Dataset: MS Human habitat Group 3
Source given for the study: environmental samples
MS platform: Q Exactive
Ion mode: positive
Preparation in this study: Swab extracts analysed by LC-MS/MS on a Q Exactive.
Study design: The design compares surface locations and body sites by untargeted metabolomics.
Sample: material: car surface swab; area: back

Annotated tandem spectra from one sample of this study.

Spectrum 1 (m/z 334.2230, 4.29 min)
VS, > 50 %: 101.0601 [C5H9O2+]	111.0444 [C6H7O2+]	129.0547 [C6H9O3+]	147.0652 [C6H11O4+]	153.1274 [C10H17O+]	171.1379 [C10H19O2+]. S, 20–50 %: 135.1169 [C10H15+]	281.1746 [C16H25O4+]	299.1849 [C16H27O5+]. M, 5–20 %: 81.0705 [C6H9+]	83.0498 [C5H7O+]	93.0704 [C7H9+]	95.0860 [C7H11+]	97.0652 [C6H9O+]	107.0858 [C8H11+]	109.1016 [C8H13+]	112.0477	154.1307	172.1412	282.1776	300.1885	317.1962 [C16H29O6+].
-> Ion C16H32NO6+, likely [M+NH4]+ of C16H28O6; structure open.
Chance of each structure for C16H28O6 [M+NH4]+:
  0.17 O=C(O)CCCCCCCCCOC(=O)CCCCC(=O)O (in silico)
  0.83 none of these

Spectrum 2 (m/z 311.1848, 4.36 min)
VS, > 50 %: 95.0860 [C7H11+]	99.0445 [C5H7O2+]	153.0547 [C8H9O3+]	225.1119 [C12H17O4+]	255.1226 [C13H19O5+]. S, 20–50 %: 81.0704 [C6H9+]	93.0704 [C7H9+]	107.0859 [C8H11+]	109.0652 [C7H9O+]	109.1017 [C8H13+]	119.0857 [C9H11+]	121.1014 [C9H13+]	123.0805 [C8H11O+]	125.0963 [C8H13O+]	133.1012	135.0440 [C8H7O2+]	149.0961 [C10H13O+]	165.0910 [C10H13O2+]	237.1119 [C13H17O4+]	275.2048	293.1791	293.2154.
-> Composition C17H27O5+; not identified further.

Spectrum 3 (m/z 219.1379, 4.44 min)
VS, > 50 %: 219.1379 [C14H19O2+ precursor]. M, 5–20 %: 163.0753 [C10H11O2+]. W, ≤ 5 %: 81.0704 [C6H9+]	93.0703 [C7H9+]	95.0861 [C7H11+]	105.0702 [C8H9+]	107.0858 [C8H11+]	109.0653 [C7H9O+]	119.0860 [C9H11+]	121.0651 [C8H9O+]	121.1012 [C9H13+]	131.0855 [C10H11+]	133.1014	135.0805	145.1029	159.1167 [C12H15+]	161.0963 [C11H13O+]	161.1324 [C12H17+]	173.1326 [C13H17+]	177.1273 [C12H17O+]	189.0909 [C12H13O2+]	191.1428 [C13H19O+].
-> Composition C14H19O2+; not identified further.

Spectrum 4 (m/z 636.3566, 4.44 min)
VS, > 50 %: 125.0963 [C8H13O+]	189.1121 [C9H17O4+]	227.1277 [C12H19O4+]. S, 20–50 %: 89.0603 [C4H9O2+]	97.1017 [C7H13+]	123.0807 [C8H11O+]	133.0861	151.0753 [C9H11O2+]	245.1381 [C12H21O5+]	413.2168 [C21H33O8+]	415.2316 [C21H35O8+]. M, 5–20 %: 81.0705 [C6H9+]	83.0861 [C6H11+]	87.0446 [C4H7O2+]	95.0860 [C7H11+]	107.0859 [C8H11+]	225.1122 [C12H17O4+]	228.1307	395.2065	397.2212 [C21H33O7+]	431.2268 [C21H35O9+]	583.3099 [C30H47O11+].
-> Ion C30H54NO13+, likely [M+NH4]+ of C30H50O13; structure open.

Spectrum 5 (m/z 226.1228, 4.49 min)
VS, > 50 %: 91.0548 [C7H7+]. M, 5–20 %: 92.0580	148.0757 [C9H10NO+]	181.1012 [C14H13+]	226.1226 [C15H16NO+ precursor]. W, ≤ 5 %: 81.0705	83.0861	93.0704	95.0860	97.1016	99.0444	107.0859	109.1016	121.1013	123.0807	125.0963	127.1120	133.1011	151.1119	182.1046	189.1122	209.1534.
-> Composition C15H16NO+; not identified further.

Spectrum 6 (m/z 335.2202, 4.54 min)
VS, > 50 %: 335.2189 [C20H31O4+ precursor]. M, 5–20 %: 81.0705 [C6H9+]	85.0654 [C5H9O+]	93.0703 [C7H9+]	95.0860 [C7H11+]	107.0858 [C8H11+]	109.0652 [C7H9O+]	109.1016 [C8H13+]	119.0858 [C9H11+]	121.1013 [C9H13+]	123.0805 [C8H11O+]	125.0962 [C8H13O+]	133.1011	135.0804	145.1012 [C11H13+]	149.0961 [C10H13O+]	151.1116 [C10H15O+]	167.1088	317.2095. W, ≤ 5 %: 99.0447 [C5H7O2+]	99.0811	105.0704 [C8H9+].
-> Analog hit: FA 18:3;O2 | [M+H-H2O]+ | delta +42.0106 | +C2H2O. Ion formula C20H31O4+. The scaffold is a hypothesis.

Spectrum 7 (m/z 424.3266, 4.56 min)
VS, > 50 %: 157.1223 [C9H17O2+]. S, 20–50 %: 99.0809 [C6H11O+]	115.0756 [C6H11O2+]	171.1379 [C10H19O2+]. M, 5–20 %: 81.0705 [C6H9+]	87.0445 [C4H7O2+]	97.0653 [C6H9O+]	101.0965 [C6H13O+]	117.0912 [C6H13O2+]	158.1257	175.1328 [C9H19O3+]	215.1640 [C12H23O3+]	407.3001 [C21H43O7+]. W, ≤ 5 %: 83.0862	89.0602	99.0446	100.0842	116.0787	133.0861	233.1741	251.1846	408.3044.
-> Ion C21H46NO7+, likely [M+NH4]+ of C21H42O7; structure open.
Chance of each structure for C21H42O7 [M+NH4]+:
  0.17 C=CCOCC(C)OCC(C)OCC(C)OCC(C)OCC(C)OCC(C)O
  0.04 C=CCOCCCOCCCOCCCOCCCOCCCOCCCO (in silico)
  0.79 none of these

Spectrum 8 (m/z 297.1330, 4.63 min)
VS, > 50 %: 133.0648 [C9H9O+]. M, 5–20 %: 134.0681	145.1010 [C11H13+]. W, ≤ 5 %: 79.0548	81.0340	81.0705	83.0497	93.0703	95.0859	105.0702	107.0858	109.1014	111.0443	121.1013	123.0806	129.0547	151.0752	297.1322 [C15H21O6+ precursor].
-> Ion C15H21O6+, likely [M+H]+ of C15H20O6; structure open.

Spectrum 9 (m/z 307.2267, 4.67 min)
VS, > 50 %: 93.0704 [C7H9+]	95.0860 [C7H11+]	107.0859 [C8H11+]	119.0857 [C9H11+]	127.1119 [C8H15O+]	135.0805	147.1169 [C11H15+]	153.0911 [C9H13O2+]	289.2207. S, 20–50 %: 81.0705 [C6H9+]	83.0861 [C6H11+]	105.0703 [C8H9+]	109.1016 [C8H13+]	121.1014 [C9H13+]	133.1013	145.1011 [C11H13+]	189.1272 [C13H17O+]	191.1065 [C12H15O2+]	207.1380 [C13H19O2+]	289.1843	291.1947 [C18H27O3+]	307.2312.
-> Ion C19H31O3+, likely [M+H]+ of C19H30O3; structure open.

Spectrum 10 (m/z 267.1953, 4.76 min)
VS, > 50 %: 81.0705 [C6H9+]	95.0860 [C7H11+]	249.1847 [C16H25O2+]	267.1952 [C16H27O3+ precursor]. S, 20–50 %: 79.0548 [C6H7+]	83.0860 [C6H11+]	93.0703 [C7H9+]	97.0652 [C6H9O+]	99.0444 [C5H7O2+]	99.0809 [C6H11O+]	105.0702 [C8H9+]	107.0858 [C8H11+]	109.0651 [C7H9O+]	109.1014 [C8H13+]	119.0857 [C9H11+]	121.1013 [C9H13+]	123.1168 [C9H15+]	133.1012	135.1167 [C10H15+]	151.1120 [C10H15O+]	225.1849 [C14H25O2+]	251.2004.
-> Composition C16H27O3+; not identified further.

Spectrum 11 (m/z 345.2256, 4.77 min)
VS, > 50 %: 175.0965 [C8H15O4+]. S, 20–50 %: 83.0861 [C6H11+]	111.0807 [C7H11O+]	157.0860 [C8H13O3+]	189.1121 [C9H17O4+]. M, 5–20 %: 81.0704 [C6H9+]	91.0547 [C7H7+]	93.0704 [C7H9+]	95.0860 [C7H11+]	97.1016 [C7H13+]	107.0859 [C8H11+]	109.1015 [C8H13+]	121.1014 [C9H13+]	125.0962 [C8H13O+]	129.0911 [C7H13O2+]	135.0805	135.1168 [C10H15+]	139.0754 [C8H11O2+]	139.1117 [C9H15O+]	153.1273 [C10H17O+]	176.0997	227.2003 [C14H27O2+].
-> Ion C18H33O6+, likely [M+H]+ of C18H32O6; structure open.
Chance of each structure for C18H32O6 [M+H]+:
  0.10 O=C(O)CCCCCCCCCOC(=O)CCCCCCC(=O)O (in silico)
  0.90 none of these

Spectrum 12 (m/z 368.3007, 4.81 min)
VS, > 50 %: 89.0602 [C4H9O2+]	133.0860. S, 20–50 %: 351.2738 [C18H39O6+]. M, 5–20 %: 177.1121	201.1846 [C12H25O2+]	239.1486 [C10H23O6+]	352.2777. W, ≤ 5 %: 81.0704	87.0445	90.0635	95.0860	97.1016	107.0705	113.1327	117.0913	125.0963	134.0892	151.0965	157.1586 [C10H21O+]	189.1120	195.1224	245.2106.
-> Ion C18H42NO6+, likely [M+NH4]+ of C18H38O6; structure open. Class: Organooxygen compounds.
Chance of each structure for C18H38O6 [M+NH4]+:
  0.29 3,6,9,12,15-Pentaoxatricosan-1-ol, CCCCCCCCOCCOCCOCCOCCOCCO
  0.11 CCC(C)CCCCOCCOCCOCCOCCOCCO
  0.60 none of these

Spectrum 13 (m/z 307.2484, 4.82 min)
VS, > 50 %: 89.0602 [C4H9O2+]. S, 20–50 %: 97.1016 [C7H13+]	125.0962 [C8H13O+]	133.0860	245.0694	263.0800	291.1997. M, 5–20 %: 79.0549 [C6H7+]	81.0704 [C6H9+]	83.0861 [C6H11+]	93.0704 [C7H9+]	95.0860 [C7H11+]	107.0859 [C8H11+]	109.1015 [C8H13+]	111.0444 [C6H7O2+]	119.0856 [C9H11+]	121.1015 [C9H13+]	123.0806 [C8H11O+]	189.1144	193.1222	195.1224 [C8H19O5+]	227.0589.
-> Ion C16H35O5+, likely [M+H]+ of C16H34O5; structure open.
Chance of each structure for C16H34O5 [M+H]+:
  0.34 CCCCCCCCOCCOCCOCCOCCO
  0.66 none of these

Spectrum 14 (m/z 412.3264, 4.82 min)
VS, > 50 %: 89.0602 [C4H9O2+]. S, 20–50 %: 133.0859	395.2999 [C20H43O7+]. M, 5–20 %: 177.1120	201.1848 [C12H25O2+]	283.1747 [C12H27O7+]	396.3036. W, ≤ 5 %: 81.0705	87.0446	90.0634	95.0860	107.0705	113.1327	117.0912	123.0806	133.0653	134.0892	157.1585 [C10H21O+]	195.1226	202.1881	239.1479	245.2108.
-> Ion C20H46NO7+, likely [M+NH4]+ of C20H42O7; structure open. Class: Organooxygen compounds.
Chance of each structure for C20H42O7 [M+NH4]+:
  0.38 CCCCCCCCOCCOCCOCCOCCOCCOCCO
  0.04 CCCCC(CC)COCCOCCOCCOCCOCCOCCO
  0.58 none of these

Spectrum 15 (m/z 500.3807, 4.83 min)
VS, > 50 %: 89.0603 [C4H9O2+]	133.0860. M, 5–20 %: 87.0446 [C4H7O2+]	117.0913 [C6H13O2+]	177.1122	183.1015 [C10H15O3+]	195.1016 [C11H15O3+]	201.1848 [C12H25O2+]	245.2108 [C14H29O3+]	295.1907	483.3553 [C24H51O9+]. W, ≤ 5 %: 90.0635	95.0860 [C7H11+]	113.1328	125.0961	134.0895	153.0909	157.1586 [C10H21O+]	167.1068 [C10H15O2+]	221.1376	277.1800	371.2275 [C16H35O9+].
-> Ion C24H54NO9+, likely [M+NH4]+ of C24H50O9; structure open. Class: Organooxygen compounds.
Chance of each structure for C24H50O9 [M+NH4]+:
  0.37 CCCCCCCCOCCOCCOCCOCCOCCOCCOCCOCCO
  0.63 none of these

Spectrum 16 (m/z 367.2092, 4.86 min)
VS, > 50 %: 367.2089 [C18H32NaO6+ precursor]. S, 20–50 %: 89.0603 [C4H9O2+]. M, 5–20 %: 133.0860	180.9894	351.2741. W, ≤ 5 %: 81.0705 [C6H9+]	93.0704 [C7H9+]	95.0860 [C7H11+]	97.1017 [C7H13+]	99.0809 [C6H11O+]	107.0859 [C8H11+]	109.1015 [C8H13+]	111.0806 [C7H11O+]	121.1014 [C9H13+]	123.0807 [C8H11O+]	125.0962 [C8H13O+]	133.1028	135.1168 [C10H15+]	177.1145	201.1846 [C12H25O2+]	239.1522	293.2109 [C18H29O3+].
-> Ion C18H32NaO6+, likely [M+Na]+ of C18H32O6; structure open. Another ion of the same compound would help confirm this.

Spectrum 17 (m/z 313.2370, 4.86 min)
VS, > 50 %: 83.0861 [C6H11+]	95.0860 [C7H11+]	149.1326 [C11H17+]	231.1589 [C12H23O4+]	295.2267 [C18H31O3+]. S, 20–50 %: 81.0705 [C6H9+]	93.0703 [C7H9+]	107.0859 [C8H11+]	109.1015 [C8H13+]	111.0807 [C7H11O+]	121.0650 [C8H9O+]	121.1014 [C9H13+]	123.1171 [C9H15+]	125.0963 [C8H13O+]	133.0649 [C9H9O+]	149.0598 [C9H9O2+]	167.1433 [C11H19O+]	227.1310	277.2161 [C18H29O2+]. M, 5–20 %: 135.1169 [C10H15+]	232.1623	296.2297.
-> Composition C18H33O4+; not identified further.
Chance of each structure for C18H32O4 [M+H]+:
  0.12 CCC=CCCOC(=O)CCCCCCCCCCC(=O)O (in silico)
  0.04 1,6-dioxacycloicosane-7,20-dione, O=C1CCCCCCCCCCCCC(=O)OCCCCO1
  0.03 1,8-dioxacycloicosane-9,20-dione, O=C1CCCCCCCCCCC(=O)OCCCCCCO1
  0.81 none of these

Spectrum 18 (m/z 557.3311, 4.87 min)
VS, > 50 %: 89.0602 [C4H9O2+]	97.1016 [C7H13+]	125.0962 [C8H13O+]	133.0860	189.1121 [C9H17O4+]	227.1275 [C12H19O4+]. S, 20–50 %: 81.0704 [C6H9+]	83.0861 [C6H11+]	87.0446 [C4H7O2+]	95.0860 [C7H11+]	107.0859 [C8H11+]	109.1015 [C8H13+]	111.0807 [C7H11O+]	143.1068 [C8H15O2+]	175.0986	213.1152. M, 5–20 %: 93.0704 [C7H9+]	101.0601 [C5H9O2+]	123.1170 [C9H15+]	371.2133	541.2987	557.3305 [C29H49O10+ precursor].
-> Composition C29H49O10+; not identified further. Another ion of the same compound would help confirm this.

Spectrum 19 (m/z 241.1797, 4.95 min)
VS, > 50 %: 121.1014 [C9H13+]	177.1638 [C13H21+]. S, 20–50 %: 81.0705 [C6H9+]	93.0704 [C7H9+]	95.0860 [C7H11+]	97.0653 [C6H9O+]	107.0859 [C8H11+]	109.1015 [C8H13+]	127.1119 [C8H15O+]	135.1169 [C10H15+]	187.1481 [C14H19+]. M, 5–20 %: 79.0549 [C6H7+]	83.0861 [C6H11+]	97.1016 [C7H13+]	111.0808 [C7H11O+]	119.0857 [C9H11+]	122.1047	139.0755 [C8H11O2+]	145.1013 [C11H13+]	178.1672	205.1588 [C14H21O+]	223.1691 [C14H23O2+].
-> Composition C14H25O3+; not identified further.

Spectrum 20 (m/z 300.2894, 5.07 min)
VS, > 50 %: 300.2894 [C18H38NO2+ precursor]. S, 20–50 %: 104.0710 [C4H10NO2+]. W, ≤ 5 %: 81.0704 [C6H9+]	83.0860	85.1017 [C6H13+]	95.0860 [C7H11+]	97.1015	99.0920	100.0761 [C5H10NO+]	102.0552	105.0746	109.1014	123.1171	133.1012	173.1324	226.2159	240.2319 [C15H30NO+]	241.2357	255.2098.
-> Composition C18H38NO2+; not identified further. Class: Carboxylic acids and derivatives.
Chance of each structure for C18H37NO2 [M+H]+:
  0.30 2-[dimethyl(tetradecyl)azaniumyl]acetate, CCCCCCCCCCCCCC[N+](C)(C)CC(=O)[O-]
  0.70 none of these
